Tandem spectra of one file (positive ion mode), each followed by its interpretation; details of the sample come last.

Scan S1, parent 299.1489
• 95.0494,297 C6H7O+
• 97.0650,153 C6H9O+
• 99.0443,496 C5H7O2+
• 109.0649,227 C7H9O+
• 131.0493,219 C9H7O+
• 145.0649,183 C10H9O+
• 149.0600,1000 C9H9O2+
• 173.0969,199 C12H13O+
• 185.0962,183 C13H13O+
• 187.0760,219 C12H11O2+
• 191.1072,175 C12H15O2+
• 203.0705,627 C12H11O3+ loss of C3H12O3
• 203.1067,180 C13H15O2+ loss of C2H8O4
• 221.1180,263 C13H17O3+ loss of C2H6O3
• 245.1181,389 C15H17O3+ loss of 3 H2O
• 263.1282,200 C15H19O4+ loss of 2 H2O
• 281.1388,244 C15H21O5+ loss of H2O
• 299.1471,251 C15H23O6+ (precursor)
Annotation: Best ion formula, uncertain: C15H23O6+. (p = 0.57). RT 2.5 min.

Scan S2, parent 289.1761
• 56.0501,109 C3H6N+
• 67.0547,49 C5H7+
• 69.0703,54 C5H9+
• 109.1014,188 C8H13+
• 119.0858,42 C9H11+
• 137.0963,130 C9H13O+
• 154.1229,1000 C9H16NO+
• 172.1336,104 C9H18NO2+
• 228.1600,169 C12H22NO3+ loss of CH3NO2
• 229.1438,80 C12H21O4+ loss of CH4N2O
• 246.1705,314 C12H24NO4+ loss of HNCO
• 271.1657,83 C13H23N2O4+ loss of H2O
Annotation: Ion C13H25N2O5+, likely [M+H]+ of C13H24N2O5; structure open. (p = 0.92). RT 2.5 min.

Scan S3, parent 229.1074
• 67.0547,64 C5H7+
• 95.0858,65 C7H11+
• 99.0442,116 C5H7O2+
• 109.0650,45 C7H9O+
• 109.1014,100 C8H13+
• 119.0855,59 C9H11+
• 123.0805,102
• 137.0962,73 C9H13O+ loss of C2H4O4
• 141.0911,166 C8H13O2+ loss of C3H4O3
• 147.0807,80 C10H11O+ loss of CH6O4
• 151.0755,66 C9H11O2+ loss of C2H6O3
• 155.1069,44 C9H15O2+ loss of C2H2O3
• 165.0915,175 C10H13O2+ loss of CH2O2 + H2O
• 169.0862,1000 C9H13O3+ loss of C2H4O2
• 183.1020,369 C10H15O3+ loss of CH2O2
• 193.0862,126 C11H13O3+ loss of 2 H2O
• 193.1228,43
• 211.0972,126 C11H15O4+ loss of H2O
Annotation: Ion C11H17O5+, likely [M+H]+ of C11H16O5; structure open. (p = 0.91). RT 2.5 min.

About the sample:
Organism: Homo sapiens
Acquired on: Q Exactive
Study design: Skin swabs from palms, back of hand and forehead were compared between people working in a pharmacy and people in a controlled environment. The study looks at possible drug contamination on skin.
Material: skin swab
Title: Pharm vs Control Skin study
Repository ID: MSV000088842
